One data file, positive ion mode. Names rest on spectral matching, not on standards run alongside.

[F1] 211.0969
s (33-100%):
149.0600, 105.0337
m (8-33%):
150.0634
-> C11H15O4+; most likely C11H14O4 as [M+H]+. No structure assigned. Likely class: Benzene and substituted derivatives. (p = 0.99). Retention 6 s.
Possible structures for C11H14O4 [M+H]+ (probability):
- 2-(2-Hydroxyethoxy)ethyl benzoate, O=C(OCCOCCO)c1ccccc1: 0.57
- none of these: 0.43
Peak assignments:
- m/z 105.0337 C7H5O+ (C4H10O3 lost)
- m/z 149.0600 C9H9O2+ (C2H6O2 lost)

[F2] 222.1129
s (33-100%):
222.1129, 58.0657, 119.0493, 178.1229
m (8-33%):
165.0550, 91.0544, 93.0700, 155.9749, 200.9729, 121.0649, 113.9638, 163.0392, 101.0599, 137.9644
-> Ion formula C12H16NO3+; adduct and structure open. (p = 1.00). Retention 9 s.
Peak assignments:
- m/z 58.0657 C3H8N+ (C9H8O3 lost)
- m/z 91.0544 C7H7+ (C5H9NO3 lost)
- m/z 93.0700 C7H9+ (C5H7NO3 lost)
- m/z 101.0599 C5H9O2+ (C7H7NO lost)
- m/z 119.0493 C8H7O+ (C4H9NO2 lost)
- m/z 121.0649 C8H9O+ (C4H7NO2 lost)
- m/z 163.0392 C9H7O3+ (C3H9N lost)
- m/z 165.0550 C9H9O3+ (C3H7N lost)
- m/z 178.1229 C11H16NO+ (CO2 lost)
- m/z 222.1129 C12H16NO3+ precursor

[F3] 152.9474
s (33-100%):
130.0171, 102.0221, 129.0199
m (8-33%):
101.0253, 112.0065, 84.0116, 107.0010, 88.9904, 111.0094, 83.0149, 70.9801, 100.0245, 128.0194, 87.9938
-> Unknown. Retention 12 s.

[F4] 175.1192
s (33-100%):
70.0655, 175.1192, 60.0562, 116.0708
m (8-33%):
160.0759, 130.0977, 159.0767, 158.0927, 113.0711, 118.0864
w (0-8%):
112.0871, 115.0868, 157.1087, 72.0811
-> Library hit: Arginine; C6H14N4O2; [M+H]+; N=C(N)NCCCC(N)C(=O)O. (Organic acids and derivatives > Carboxylic acids and derivatives). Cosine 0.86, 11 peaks. Retention 15 s.
Peak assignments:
- m/z 70.0655 C4H8N+ (C2H7N3O2 lost)
- m/z 72.0811 C4H10N+ (C2H5N3O2 lost)
- m/z 112.0871 C5H10N3+ (CH5NO2 lost)
- m/z 113.0711 C5H9N2O+ (CH6N2O lost)
- m/z 115.0868 C5H11N2O+ (CH4N2O lost)
- m/z 116.0708 C5H10NO2+ (CH5N3 lost)
- m/z 130.0977 C5H12N3O+ (CH3NO lost)
- m/z 157.1087 C6H13N4O+ (H2O lost)
- m/z 158.0927 C6H12N3O2+ (NH3 lost)
- m/z 175.1192 C6H15N4O2+ precursor

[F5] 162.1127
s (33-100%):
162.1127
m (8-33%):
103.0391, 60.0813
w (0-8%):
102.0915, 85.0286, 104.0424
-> Ion formula C7H16NO3+; adduct and structure open. (p = 1.00). Retention 15 s.
Peak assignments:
- m/z 60.0813 C3H10N+ (C4H6O3 lost)
- m/z 85.0286 C4H5O2+ (C3H11NO lost)
- m/z 102.0915 C5H12NO+ (C2H4O2 lost)
- m/z 103.0391 C4H7O3+ (C3H9N lost)
- m/z 162.1127 C7H16NO3+ precursor

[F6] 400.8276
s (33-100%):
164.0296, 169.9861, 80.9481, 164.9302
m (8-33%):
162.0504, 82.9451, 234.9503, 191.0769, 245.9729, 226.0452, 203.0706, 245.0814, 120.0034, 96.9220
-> Unassigned. Retention 17 s.

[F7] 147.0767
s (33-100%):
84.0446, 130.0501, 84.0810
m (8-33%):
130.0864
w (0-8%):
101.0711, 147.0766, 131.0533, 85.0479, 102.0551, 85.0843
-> Level 2: Glutamine | C5H10N2O3 | [M+H]+ | OC(=O)C(N)CCC(=N)O. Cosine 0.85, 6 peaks. Retention 17 s.
Peak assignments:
- m/z 84.0446 C4H6NO+ (CH5NO2 lost)
- m/z 101.0711 C4H9N2O+ (CH2O2 lost)
- m/z 102.0551 C4H8NO2+ (CH3NO lost)
- m/z 130.0501 C5H8NO3+ (NH3 lost)
- m/z 147.0766 C5H11N2O3+ precursor

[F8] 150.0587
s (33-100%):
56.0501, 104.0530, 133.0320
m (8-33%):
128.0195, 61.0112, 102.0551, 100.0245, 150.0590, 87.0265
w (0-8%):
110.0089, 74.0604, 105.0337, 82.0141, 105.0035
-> Level 2: Methionine | C5H11NO2S | [M+H]+ | CSCCC(N)C(=O)O. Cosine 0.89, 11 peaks. Retention 18 s.
Peak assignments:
- m/z 56.0501 C3H6N+ (C2H6O2S lost)
- m/z 61.0112 C2H5S+ (C3H7NO2 lost)
- m/z 74.0604 C3H8NO+ (C2H4OS lost)
- m/z 87.0265 C4H7S+ (CH5NO2 lost)
- m/z 102.0551 C4H8NO2+ (CH4S lost)
- m/z 104.0530 C4H10NS+ (CH2O2 lost)
- m/z 133.0320 C5H9O2S+ (NH3 lost)
- m/z 150.0590 C5H12NO2S+ precursor

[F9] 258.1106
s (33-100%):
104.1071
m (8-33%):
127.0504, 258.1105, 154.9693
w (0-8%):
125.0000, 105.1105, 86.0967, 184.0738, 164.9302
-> Ion formula C8H21NO6P+; adduct and structure open. Likely class: Glycerophospholipids. (p = 1.00). Retention 19 s.
Peak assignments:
- m/z 86.0967 C5H12N+ (C3H9O6P lost)
- m/z 104.1071 C5H14NO+ (C3H7O5P lost)
- m/z 125.0000 C2H6O4P+ (C6H15NO2 lost)
- m/z 184.0738 C5H15NO4P+ (C3H6O2 lost)
- m/z 258.1105 C8H21NO6P+ precursor

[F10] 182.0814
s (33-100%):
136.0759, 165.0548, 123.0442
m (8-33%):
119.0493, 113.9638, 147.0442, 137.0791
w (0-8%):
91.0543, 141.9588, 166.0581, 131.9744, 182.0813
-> Neutral formula C9H11NO3 ([M+H]+); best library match Tyrosine, SMILES NC(Cc1ccc(O)cc1)C(=O)O. No standard was run, so an isomer is possible. Class: Organic acids and derivatives > Carboxylic acids and derivatives. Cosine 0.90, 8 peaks. Retention 21 s.
Peak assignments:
- m/z 91.0543 C7H7+ (C2H5NO3 lost)
- m/z 119.0493 C8H7O+ (CH5NO2 lost)
- m/z 123.0442 C7H7O2+ (C2H5NO lost)
- m/z 136.0759 C8H10NO+ (CH2O2 lost)
- m/z 147.0442 C9H7O2+ (H2O + NH3 lost)
- m/z 165.0548 C9H9O3+ (NH3 lost)
- m/z 182.0813 C9H12NO3+ precursor

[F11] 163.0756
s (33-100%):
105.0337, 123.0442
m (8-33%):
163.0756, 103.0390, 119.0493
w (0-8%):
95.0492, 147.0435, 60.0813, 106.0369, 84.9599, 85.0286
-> Ion formula C10H11O2+; adduct and structure open. Possibly formed in the source. (p = 1.00). Retention 22 s.
Peak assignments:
- m/z 85.0286 C4H5O2+ (C6H6 lost)
- m/z 95.0492 C6H7O+ (C4H4O lost)
- m/z 105.0337 C7H5O+ (C3H6O lost)
- m/z 119.0493 C8H7O+ (C2H4O lost)
- m/z 123.0442 C7H7O2+ (C3H4 lost)
- m/z 147.0435 C9H7O2+ (CH4 lost)
- m/z 163.0756 C10H11O2+ precursor

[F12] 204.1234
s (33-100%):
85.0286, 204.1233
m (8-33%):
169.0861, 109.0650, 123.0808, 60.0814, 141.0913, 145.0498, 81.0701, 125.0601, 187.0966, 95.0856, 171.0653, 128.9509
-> Ion formula C9H18NO4+; adduct and structure open. (p = 1.00). Retention 26 s.
Peak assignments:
- m/z 81.0701 C6H9+ (C3H9NO4 lost)
- m/z 85.0286 C4H5O2+ (C5H13NO2 lost)
- m/z 95.0856 C7H11+ (C2H7NO4 lost)
- m/z 109.0650 C7H9O+ (C2H9NO3 lost)
- m/z 123.0808 C8H11O+ (CH7NO3 lost)
- m/z 125.0601 C7H9O2+ (C2H9NO2 lost)
- m/z 141.0913 C8H13O2+ (CH5NO2 lost)
- m/z 145.0498 C6H9O4+ (C3H9N lost)
- m/z 169.0861 C9H13O3+ (H2O + NH3 lost)
- m/z 187.0966 C9H15O4+ (NH3 lost)
- m/z 204.1233 C9H18NO4+ precursor

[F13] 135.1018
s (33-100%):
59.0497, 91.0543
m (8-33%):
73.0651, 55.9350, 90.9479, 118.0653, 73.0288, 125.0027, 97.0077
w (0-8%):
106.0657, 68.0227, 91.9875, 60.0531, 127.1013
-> C6H15O3+; most likely C6H14O3 as [M+H]+. No structure assigned. Likely class: Organooxygen compounds. (p = 0.94). Retention 35 s.
Possible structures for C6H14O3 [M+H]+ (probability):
- Diglyme, COCCOCCOC: 0.30
- poly(propylene glycol) macromolecule, CC(O)COC(C)CO: 0.04
- none of these: 0.66
Peak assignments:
- m/z 59.0497 C3H7O+ (C3H8O2 lost)
- m/z 73.0288 C3H5O2+ (C3H10O lost)
- m/z 73.0651 C4H9O+ (C2H6O2 lost)

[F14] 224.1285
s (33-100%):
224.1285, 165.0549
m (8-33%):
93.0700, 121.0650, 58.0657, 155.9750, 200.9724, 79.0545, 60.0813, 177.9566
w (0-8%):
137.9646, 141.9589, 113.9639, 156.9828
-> Ion formula C12H18NO3+; adduct and structure open. (p = 1.00). Retention 42 s.
Peak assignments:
- m/z 58.0657 C3H8N+ (C9H10O3 lost)
- m/z 60.0813 C3H10N+ (C9H8O3 lost)
- m/z 79.0545 C6H7+ (C6H11NO3 lost)
- m/z 93.0700 C7H9+ (C5H9NO3 lost)
- m/z 121.0650 C8H9O+ (C4H9NO2 lost)
- m/z 165.0549 C9H9O3+ (C3H9N lost)
- m/z 224.1285 C12H18NO3+ precursor

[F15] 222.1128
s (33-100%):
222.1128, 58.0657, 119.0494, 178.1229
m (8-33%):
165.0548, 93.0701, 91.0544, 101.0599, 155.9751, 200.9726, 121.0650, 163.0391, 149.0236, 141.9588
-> Ion formula C12H16NO3+; adduct and structure open. (p = 1.00). Retention 44 s.
Peak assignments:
- m/z 58.0657 C3H8N+ (C9H8O3 lost)
- m/z 91.0544 C7H7+ (C5H9NO3 lost)
- m/z 93.0701 C7H9+ (C5H7NO3 lost)
- m/z 101.0599 C5H9O2+ (C7H7NO lost)
- m/z 119.0494 C8H7O+ (C4H9NO2 lost)
- m/z 121.0650 C8H9O+ (C4H7NO2 lost)
- m/z 149.0236 C8H5O3+ (C4H11N lost)
- m/z 163.0391 C9H7O3+ (C3H9N lost)
- m/z 165.0548 C9H9O3+ (C3H7N lost)
- m/z 178.1229 C11H16NO+ (CO2 lost)
- m/z 222.1128 C12H16NO3+ precursor

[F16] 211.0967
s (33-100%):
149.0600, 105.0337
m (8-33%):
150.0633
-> C11H15O4+; most likely C11H14O4 as [M+H]+. No structure assigned. Likely class: Benzene and substituted derivatives. (p = 1.00). Retention 45 s.
Possible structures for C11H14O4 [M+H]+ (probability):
- 2-(2-Hydroxyethoxy)ethyl benzoate, O=C(OCCOCCO)c1ccccc1: 0.57
- none of these: 0.43
Peak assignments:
- m/z 105.0337 C7H5O+ (C4H10O3 lost)
- m/z 149.0600 C9H9O2+ (C2H6O2 lost)

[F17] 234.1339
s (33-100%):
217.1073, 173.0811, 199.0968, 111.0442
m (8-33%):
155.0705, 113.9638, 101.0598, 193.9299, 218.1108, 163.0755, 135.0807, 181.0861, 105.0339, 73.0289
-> C10H20NO5+; most likely C10H16O5 as [M+NH4]+. No structure assigned. (p = 0.99). Retention 59 s.
Possible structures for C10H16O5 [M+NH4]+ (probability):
- CC1OC(=O)C(CCC2OCCO2)C1O: 0.13
- 3-[5-(1,3-dioxolan-2-yl)oxolan-2-yl]propanoic acid, O=C(O)CCC1CCC(C2OCCO2)O1: 0.08
- CC(O)CC12COCC(CC1O)C(=O)O2: 0.04
- none of these: 0.75
Peak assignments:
- m/z 73.0289 C3H5O2+ (C7H15NO3 lost)
- m/z 101.0598 C5H9O2+ (C5H11NO3 lost)
- m/z 105.0339 C7H5O+ (C3H15NO4 lost)
- m/z 111.0442 C6H7O2+ (C4H13NO3 lost)
- m/z 135.0807 C9H11O+ (CH9NO4 lost)
- m/z 155.0705 C8H11O3+ (C2H9NO2 lost)
- m/z 163.0755 C10H11O2+ (H9NO3 lost)
- m/z 173.0811 C8H13O4+ (C2H7NO lost)
- m/z 181.0861 C10H13O3+ (2 H2O + NH3 lost)
- m/z 199.0968 C10H15O4+ (H2O + NH3 lost)
- m/z 217.1073 C10H17O5+ (NH3 lost)

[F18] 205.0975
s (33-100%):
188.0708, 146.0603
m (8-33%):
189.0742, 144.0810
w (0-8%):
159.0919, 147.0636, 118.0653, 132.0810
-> C11H12N2O2, seen as [M+H]+. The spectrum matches Tryptophan, NC(Cc1c[nH]c2ccccc12)C(=O)O (MSI level 2). Alternative with the same formula: O=C(O)CNCc1c[nH]c2ccccc12. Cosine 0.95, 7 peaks. Retention 63 s.
Peak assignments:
- m/z 118.0653 C8H8N+ (C3H5NO2 lost)
- m/z 132.0810 C9H10N+ (C2H3NO2 lost)
- m/z 144.0810 C10H10N+ (CH3NO2 lost)
- m/z 146.0603 C9H8NO+ (C2H5NO lost)
- m/z 159.0919 C10H11N2+ (CH2O2 lost)
- m/z 188.0708 C11H10NO2+ (NH3 lost)

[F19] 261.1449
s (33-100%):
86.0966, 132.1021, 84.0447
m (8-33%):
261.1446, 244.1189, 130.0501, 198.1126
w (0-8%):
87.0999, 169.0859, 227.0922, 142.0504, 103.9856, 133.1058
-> [M+H]+ of gamma-Glutamylleucine (C11H20N2O5); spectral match. CC(C)CC(N=C(O)CCC(N)C(=O)O)C(=O)O Isomers are not excluded. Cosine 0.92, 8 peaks. Retention 64 s.
Peak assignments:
- m/z 84.0447 C4H6NO+ (C7H15NO4 lost)
- m/z 86.0966 C5H12N+ (C6H9NO5 lost)
- m/z 130.0501 C5H8NO3+ (C6H13NO2 lost)
- m/z 132.1021 C6H14NO2+ (C5H7NO3 lost)
- m/z 142.0504 C6H8NO3+ (C5H13NO2 lost)
- m/z 169.0859 C9H13O3+ (C2H8N2O2 lost)
- m/z 198.1126 C10H16NO3+ (CH5NO2 lost)
- m/z 244.1189 C11H18NO5+ (NH3 lost)
- m/z 261.1446 C11H21N2O5+ precursor

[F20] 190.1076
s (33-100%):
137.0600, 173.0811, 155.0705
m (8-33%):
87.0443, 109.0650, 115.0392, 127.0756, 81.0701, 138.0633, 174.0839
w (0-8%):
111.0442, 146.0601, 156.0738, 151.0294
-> Ion formula C8H16NO4+; adduct and structure open. (p = 1.00). Retention 81 s.
Peak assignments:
- m/z 81.0701 C6H9+ (C2H7NO4 lost)
- m/z 87.0443 C4H7O2+ (C4H9NO2 lost)
- m/z 109.0650 C7H9O+ (CH7NO3 lost)
- m/z 111.0442 C6H7O2+ (C2H9NO2 lost)
- m/z 115.0392 C5H7O3+ (C3H9NO lost)
- m/z 127.0756 C7H11O2+ (CH5NO2 lost)
- m/z 137.0600 C8H9O2+ (2 H2O + NH3 lost)
- m/z 155.0705 C8H11O3+ (H2O + NH3 lost)
- m/z 173.0811 C8H13O4+ (NH3 lost)

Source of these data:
Sample origin: Mus musculus
MS platform: Q Exactive
Preparation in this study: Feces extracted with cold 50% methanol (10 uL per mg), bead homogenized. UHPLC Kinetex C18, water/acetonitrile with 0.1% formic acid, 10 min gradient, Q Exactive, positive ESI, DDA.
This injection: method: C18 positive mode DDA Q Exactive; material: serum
Project: Maternal Infant Mouse Antibiotics
